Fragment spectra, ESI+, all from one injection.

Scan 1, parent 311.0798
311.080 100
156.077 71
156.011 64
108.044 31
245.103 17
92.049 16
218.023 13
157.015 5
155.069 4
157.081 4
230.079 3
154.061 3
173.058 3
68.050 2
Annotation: Level 2: Sulfadimethoxine | C12H14N4O4S | [M+H]+ | COc1cc(NS(=O)(=O)c2ccc(N)cc2)nc(OC)n1 The spectrum does not separate it from Sulfadoxine (COc1ncnc(NS(=O)(=O)c2ccc(N)cc2)c1OC). Elutes at 3.1 min.
Annotated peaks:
  311.080 = C12H15N4O4S+ (precursor)
  245.103 = C12H13N4O2+ (loss of H2O2S)
  218.023 = C6H8N3O4S+ (loss of C6H7N)
  156.077 = C6H10N3O2+
  156.011 = C6H6NO2S+
  154.061 = C6H8N3O2+
  108.044 = C6H6NO+
  92.049 = C6H6N+

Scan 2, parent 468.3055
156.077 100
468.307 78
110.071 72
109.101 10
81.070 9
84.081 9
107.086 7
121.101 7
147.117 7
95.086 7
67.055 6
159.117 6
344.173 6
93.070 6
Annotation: Likely formula C24H41N3O6 ([M+H]+, ion C24H42N3O6+). Elutes at 3.1 min.
Annotated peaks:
  468.307 = C24H42N3O6+ (precursor)
  159.117 = C12H15+
  156.077 = C6H10N3O2+
  147.117 = C11H15+
  110.071 = C5H8N3+
  109.101 = C8H13+
  107.086 = C8H11+
  95.086 = C7H11+
  93.070 = C7H9+
  84.081 = C5H10N+
  81.070 = C6H9+
  67.055 = C5H7+

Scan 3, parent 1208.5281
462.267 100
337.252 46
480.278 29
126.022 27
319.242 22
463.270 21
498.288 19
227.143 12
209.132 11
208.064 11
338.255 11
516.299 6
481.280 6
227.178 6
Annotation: Unassigned. Elutes at 3.1 min.

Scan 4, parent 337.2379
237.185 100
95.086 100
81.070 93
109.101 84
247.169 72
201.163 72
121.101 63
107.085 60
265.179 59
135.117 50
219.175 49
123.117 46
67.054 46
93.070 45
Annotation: Composition C20H33O4+; not identified further. Elutes at 3.1 min.
Annotated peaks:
  265.179 = C16H25O3+ (loss of C4H8O)
  247.169 = C16H23O2+ (loss of C4H10O2)
  237.185 = C15H25O2+
  219.175 = C15H23O+
  201.163 = C15H21+
  135.117 = C10H15+
  123.117 = C9H15+
  109.101 = C8H13+
  107.085 = C8H11+
  95.086 = C7H11+
  93.070 = C7H9+
  81.070 = C6H9+
  67.054 = C5H7+

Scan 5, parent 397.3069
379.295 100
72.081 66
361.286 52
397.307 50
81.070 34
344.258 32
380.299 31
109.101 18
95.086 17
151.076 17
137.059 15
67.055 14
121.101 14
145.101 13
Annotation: Likely formula C22H40N2O4 ([M+H]+, ion C22H41N2O4+). Elutes at 3.0 min.
Annotated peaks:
  397.307 = C22H41N2O4+ (precursor)
  379.295 = C22H39N2O3+ (loss of H2O)
  361.286 = C22H37N2O2+ (loss of 2 H2O)
  344.258 = C22H34NO2+ (loss of 2 H2O + NH3)
  151.076 = C9H11O2+
  145.101 = C11H13+
  137.059 = C8H9O2+
  109.101 = C8H13+
  95.086 = C7H11+
  81.070 = C6H9+
  72.081 = C4H10N+
  67.055 = C5H7+

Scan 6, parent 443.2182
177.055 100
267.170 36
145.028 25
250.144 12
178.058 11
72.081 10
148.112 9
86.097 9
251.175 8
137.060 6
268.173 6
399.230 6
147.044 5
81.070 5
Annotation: Composition C24H31N2O6+; not identified further. Elutes at 3.0 min.
Annotated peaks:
  399.230 = C23H31N2O4+ (loss of CO2)
  267.170 = C14H23N2O3+
  251.175 = C14H23N2O2+
  250.144 = C14H20NO3+
  177.055 = C10H9O3+
  148.112 = C10H14N+
  147.044 = C9H7O2+
  145.028 = C9H5O2+
  137.060 = C8H9O2+
  86.097 = C5H12N+
  81.070 = C6H9+
  72.081 = C4H10N+

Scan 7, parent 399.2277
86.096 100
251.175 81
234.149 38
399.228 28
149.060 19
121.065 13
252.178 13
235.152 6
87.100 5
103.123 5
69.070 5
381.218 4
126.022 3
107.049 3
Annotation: Likely formula C23H30N2O4 ([M+H]+, ion C23H31N2O4+). Elutes at 3.1 min.
Annotated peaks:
  399.228 = C23H31N2O4+ (precursor)
  251.175 = C14H23N2O2+
  234.149 = C14H20NO2+
  149.060 = C9H9O2+
  121.065 = C8H9O+
  103.123 = C5H15N2+
  86.096 = C5H12N+
  69.070 = C5H9+

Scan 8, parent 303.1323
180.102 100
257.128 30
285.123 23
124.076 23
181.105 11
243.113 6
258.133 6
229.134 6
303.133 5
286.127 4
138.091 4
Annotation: Likely formula C16H18N2O4 ([M+H]+, ion C16H19N2O4+). Elutes at 3.0 min.
Annotated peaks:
  303.133 = C16H19N2O4+ (precursor)
  285.123 = C16H17N2O3+ (loss of H2O)
  257.128 = C15H17N2O2+ (loss of CH2O2)
  243.113 = C14H15N2O2+ (loss of C2H4O2)
  229.134 = C14H17N2O+ (loss of C2H2O3)
  180.102 = C10H14NO2+
  138.091 = C8H12NO+
  124.076 = C7H10NO+
Ranked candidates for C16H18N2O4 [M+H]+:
  C=CC1=C(C)C(=CC2=C(C)C(CCC(=O)O)C(=O)N2)NC1=O, p=0.17
  other, p=0.83

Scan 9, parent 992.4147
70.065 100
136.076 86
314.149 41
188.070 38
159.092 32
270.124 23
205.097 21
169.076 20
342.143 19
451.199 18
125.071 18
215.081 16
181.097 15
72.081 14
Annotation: Legumenin, CC(C)C1NC(=O)C2NC(=O)C(Cc3ccc(O)cc3)NC(=O)C3CCCN3C(=O)C3CC(Oc4ccc(cc4)CC(NC1=O)C(=O)NC(C(C)O)C(=O)NC(C(=O)O)Cc1cn2c2ccccc12)C(=O)N3 or a close isomer (C50H57N9O13, [M+H]+). Elutes at 3.1 min.
Annotated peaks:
  270.124 = C15H16N3O2+
  215.081 = C12H11N2O2+
  205.097 = C11H13N2O2+
  188.070 = C11H10NO2+
  181.097 = C9H13N2O2+
  169.076 = C11H9N2+
  159.092 = C10H11N2+
  136.076 = C8H10NO+
  125.071 = C6H9N2O+
  72.081 = C4H10N+
  70.065 = C4H8N+
Ranked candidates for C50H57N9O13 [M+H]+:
  Legumenin, CC(C)C1NC(=O)C2NC(=O)C(Cc3ccc(O)cc3)NC(=O)C3CCCN3C(=O)C3CC(Oc4ccc(cc4)CC(NC1=O)C(=O)NC(C(C)O)C(=O)NC(C(=O)O)Cc1cn2c2ccccc12)C(=O)N3, p=0.39
  other, p=0.61

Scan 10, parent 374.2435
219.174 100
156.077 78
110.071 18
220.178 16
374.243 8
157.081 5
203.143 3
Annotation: Likely formula C21H31N3O3 ([M+H]+, ion C21H32N3O3+). Elutes at 3.1 min.
Annotated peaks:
  374.243 = C21H32N3O3+ (precursor)
  219.174 = C15H23O+
  156.077 = C6H10N3O2+
  110.071 = C5H8N3+
Ranked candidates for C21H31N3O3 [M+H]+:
  CC(C)(C)c1cc(CNC(Cc2cnc[nH]2)C(=O)O)cc(C(C)(C)C)c1O (in silico), p=0.20
  other, p=0.80

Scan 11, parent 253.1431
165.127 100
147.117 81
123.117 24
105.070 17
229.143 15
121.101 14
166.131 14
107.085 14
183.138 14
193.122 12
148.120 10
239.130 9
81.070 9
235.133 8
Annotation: Composition C14H21O4+; not identified further. Elutes at 3.2 min.
Annotated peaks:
  235.133 = C14H19O3+ (loss of H2O)
  193.122 = C12H17O2+ (loss of C2H4O2)
  183.138 = C11H19O2+ (loss of C3H2O2)
  165.127 = C11H17O+ (loss of C3H4O3)
  147.117 = C11H15+
  123.117 = C9H15+
  107.085 = C8H11+
  105.070 = C8H9+
  81.070 = C6H9+

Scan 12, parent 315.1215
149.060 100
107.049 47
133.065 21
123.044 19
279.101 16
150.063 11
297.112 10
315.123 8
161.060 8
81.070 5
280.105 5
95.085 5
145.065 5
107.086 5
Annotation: Composition C18H19O5+; not identified further. Elutes at 3.0 min.
Annotated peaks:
  315.123 = C18H19O5+ (precursor)
  297.112 = C18H17O4+ (loss of H2O)
  279.101 = C18H15O3+ (loss of 2 H2O)
  161.060 = C10H9O2+
  149.060 = C9H9O2+
  145.065 = C10H9O+
  133.065 = C9H9O+
  123.044 = C7H7O2+
  107.086 = C8H11+
  107.049 = C7H7O+
  95.085 = C7H11+
  81.070 = C6H9+

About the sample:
Organism: Mus musculus
MS platform: Q Exactive
Preparation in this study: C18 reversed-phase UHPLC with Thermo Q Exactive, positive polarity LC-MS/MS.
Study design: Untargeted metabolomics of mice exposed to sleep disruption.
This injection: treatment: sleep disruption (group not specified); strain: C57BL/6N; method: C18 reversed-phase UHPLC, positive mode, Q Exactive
Study: ONR MouseStudy
Repository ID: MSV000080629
